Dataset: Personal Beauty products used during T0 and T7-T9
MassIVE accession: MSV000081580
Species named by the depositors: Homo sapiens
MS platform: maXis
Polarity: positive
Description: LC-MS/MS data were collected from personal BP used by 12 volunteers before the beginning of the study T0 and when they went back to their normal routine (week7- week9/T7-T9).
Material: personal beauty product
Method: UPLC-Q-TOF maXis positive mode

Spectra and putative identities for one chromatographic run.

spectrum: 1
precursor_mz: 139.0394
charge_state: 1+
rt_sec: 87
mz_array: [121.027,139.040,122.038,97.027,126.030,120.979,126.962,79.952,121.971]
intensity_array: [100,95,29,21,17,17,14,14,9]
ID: Ion C7H7O3+, likely [M+H]+ of C7H6O3; structure open.
Peak formulas, by exact mass: 121.027 C7H5O2+ loss of H2O | 139.040 precursor
Ranked candidates for C7H6O3 [M+H]+: Salicylic acid, O=C(O)c1ccccc1O: 0.14 | 4-hydroxy-4,5-dihydrocyclopenta[b]furan-6-one, O=C1CC(O)c2ccoc21: 0.07 | other: 0.79

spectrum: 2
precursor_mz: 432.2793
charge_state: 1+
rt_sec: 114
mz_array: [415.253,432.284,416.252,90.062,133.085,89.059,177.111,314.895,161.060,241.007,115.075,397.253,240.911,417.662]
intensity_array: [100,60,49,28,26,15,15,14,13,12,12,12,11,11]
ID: Ion formula C18H42NO10+; adduct and structure open. Another ion of the same compound would help confirm this.
Peak formulas, by exact mass: 89.059 C4H9O2+ | 115.075 C6H11O2+ | 133.085 C6H13O3+ | 161.060 C10H9O2+ | 177.111 C8H17O4+ | 415.253 C18H39O10+ loss of NH3 | 416.252 C17H38NO10+ loss of CH4 | 432.284 precursor

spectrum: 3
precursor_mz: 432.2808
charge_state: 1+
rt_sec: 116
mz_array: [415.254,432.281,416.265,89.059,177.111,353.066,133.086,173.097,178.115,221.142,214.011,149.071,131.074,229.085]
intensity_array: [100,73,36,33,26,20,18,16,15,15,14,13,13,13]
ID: Ion formula C18H42NO10+; adduct and structure open. Another ion of the same compound would help confirm this.
Peak formulas, by exact mass: 89.059 C4H9O2+ | 133.086 C6H13O3+ | 173.097 C12H13O+ | 177.111 C8H17O4+ | 415.254 C18H39O10+ loss of NH3 | 432.281 precursor

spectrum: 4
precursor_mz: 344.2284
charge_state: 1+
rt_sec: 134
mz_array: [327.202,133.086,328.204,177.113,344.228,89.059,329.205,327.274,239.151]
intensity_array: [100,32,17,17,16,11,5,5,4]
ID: heptaethylene glycol, OCCOCCOCCOCCOCCOCCOCCO; C14H30O8, [M+NH4]+. No standard was run. Class: Organooxygen compounds.
Peak formulas, by exact mass: 89.059 C4H9O2+ from *CCOCCO | 133.086 C6H13O3+ from *CCOCCOCCO | 177.113 C8H17O4+ from *CCOCCOCCOCCO | 327.202 C14H31O8+ loss of NH3 | 344.228 precursor
Ranked candidates for C14H30O8 [M+NH4]+: heptaethylene glycol, OCCOCCOCCOCCOCCOCCOCCO: 0.94 | other: 0.06

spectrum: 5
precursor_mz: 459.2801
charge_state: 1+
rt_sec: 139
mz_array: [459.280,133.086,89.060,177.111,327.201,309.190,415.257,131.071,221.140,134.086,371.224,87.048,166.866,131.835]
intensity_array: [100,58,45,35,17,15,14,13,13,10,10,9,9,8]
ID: Ion formula C20H43O11+; adduct and structure open. Class: Organooxygen compounds. May be an in-source fragment.
Peak formulas, by exact mass: 89.060 C4H9O2+ | 131.071 C6H11O3+ | 133.086 C6H13O3+ | 177.111 C8H17O4+ | 221.140 C10H21O5+ | 309.190 C14H29O7+ | 327.201 C14H31O8+ | 459.280 precursor

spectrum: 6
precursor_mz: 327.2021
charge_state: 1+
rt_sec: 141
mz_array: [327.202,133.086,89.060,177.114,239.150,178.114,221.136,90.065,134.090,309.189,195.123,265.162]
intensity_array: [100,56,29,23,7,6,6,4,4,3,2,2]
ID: Ion formula C14H31O8+; adduct and structure open. Class: Organooxygen compounds. May be an in-source fragment.
Peak formulas, by exact mass: 89.060 C4H9O2+ | 133.086 C6H13O3+ | 195.123 C8H19O5+ | 221.136 C10H21O5+ | 239.150 C10H23O6+ loss of C4H8O2 | 265.162 C12H25O6+ loss of C2H6O2 | 309.189 C14H29O7+ loss of H2O | 327.202 precursor

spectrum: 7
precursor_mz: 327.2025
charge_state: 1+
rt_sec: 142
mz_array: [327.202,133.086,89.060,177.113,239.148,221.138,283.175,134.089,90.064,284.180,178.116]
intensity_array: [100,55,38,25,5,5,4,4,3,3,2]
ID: Ion formula C14H31O8+; adduct and structure open. Class: Organooxygen compounds. May be an in-source fragment.
Peak formulas, by exact mass: 89.060 C4H9O2+ | 133.086 C6H13O3+ | 177.113 C8H17O4+ | 221.138 C10H21O5+ | 239.148 C10H23O6+ loss of C4H8O2 | 283.175 C12H27O7+ loss of C2H4O | 327.202 precursor

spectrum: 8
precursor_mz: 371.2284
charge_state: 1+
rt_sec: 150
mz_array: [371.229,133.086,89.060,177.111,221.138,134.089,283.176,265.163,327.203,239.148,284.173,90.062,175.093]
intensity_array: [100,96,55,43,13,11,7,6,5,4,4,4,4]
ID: Ion formula C16H35O9+; adduct and structure open. Class: Organooxygen compounds.
Peak formulas, by exact mass: 89.060 C4H9O2+ | 133.086 C6H13O3+ | 177.111 C8H17O4+ | 221.138 C10H21O5+ | 239.148 C10H23O6+ | 265.163 C12H25O6+ | 283.176 C12H27O7+ loss of C4H8O2 | 327.203 C14H31O8+ loss of C2H4O | 371.229 precursor

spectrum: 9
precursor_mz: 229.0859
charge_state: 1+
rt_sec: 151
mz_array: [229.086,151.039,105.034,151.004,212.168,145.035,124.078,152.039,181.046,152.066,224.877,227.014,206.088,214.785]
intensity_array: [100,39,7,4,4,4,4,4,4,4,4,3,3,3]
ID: Ion formula C14H13O3+; adduct and structure open.
Peak formulas, by exact mass: 105.034 C7H5O+ | 151.039 C8H7O3+ loss of C6H6 | 229.086 precursor
Ranked candidates for C14H12O3 [M+H]+: Salicylic acid p-tolyl ester, Cc1ccc(OC(=O)c2ccccc2O)cc1: 0.17 | oxybenzone, COc1ccc(C(=O)c2ccccc2)c(O)c1: 0.11 | other: 0.72

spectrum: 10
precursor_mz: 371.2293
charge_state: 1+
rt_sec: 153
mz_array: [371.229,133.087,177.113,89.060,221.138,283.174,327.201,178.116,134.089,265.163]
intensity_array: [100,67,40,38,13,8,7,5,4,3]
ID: Ion formula C16H35O9+; adduct and structure open. Class: Organooxygen compounds.
Peak formulas, by exact mass: 89.060 C4H9O2+ | 133.087 C6H13O3+ | 177.113 C8H17O4+ | 221.138 C10H21O5+ | 265.163 C12H25O6+ | 283.174 C12H27O7+ loss of C4H8O2 | 327.201 C14H31O8+ loss of C2H4O | 371.229 precursor

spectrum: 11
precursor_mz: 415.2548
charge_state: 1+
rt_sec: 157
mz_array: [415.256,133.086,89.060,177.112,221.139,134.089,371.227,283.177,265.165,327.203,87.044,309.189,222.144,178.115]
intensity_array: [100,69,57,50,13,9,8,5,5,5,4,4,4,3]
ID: Level 2: Nonaethylene glycol | C18H38O10 | [M+H]+ | O(CCOCCO)CCOCCOCCOCCOCCOCCOCCO. Belongs to Organic oxygen compounds > Organooxygen compounds.
Peak formulas, by exact mass: 87.044 C4H7O2+ | 89.060 C4H9O2+ from *CCOCCO | 133.086 C6H13O3+ from *CCOCCOCCO | 177.112 C8H17O4+ from *CCOCCOCCOCCO | 221.139 C10H21O5+ from *CCOCCOCCOCCOCCO | 265.165 C12H25O6+ from *CCOCCOCCOCCOCCOCCO | 309.189 C14H29O7+ from *CCOCCOCCOCCOCCOCCOCCO | 327.203 C14H31O8+ from *OCCOCCOCCOCCOCCOCCOCCO | 371.227 C16H35O9+ loss of C2H4O | 415.256 precursor

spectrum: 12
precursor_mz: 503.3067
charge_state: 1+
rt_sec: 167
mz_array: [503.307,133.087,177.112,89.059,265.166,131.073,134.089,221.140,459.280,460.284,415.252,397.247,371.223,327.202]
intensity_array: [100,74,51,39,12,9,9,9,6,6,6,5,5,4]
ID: C22H46O12, [M+H]+: undecaethylene glycol or an isomer (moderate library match). OCCOCCOCCOCCOCCOCCOCCOCCOCCOCCOCCO. Class: Organic oxygen compounds > Organooxygen compounds.
Peak formulas, by exact mass: 89.059 C4H9O2+ | 133.087 C6H13O3+ | 177.112 C8H17O4+ | 221.140 C10H21O5+ | 265.166 C12H25O6+ | 327.202 C14H31O8+ | 503.307 precursor
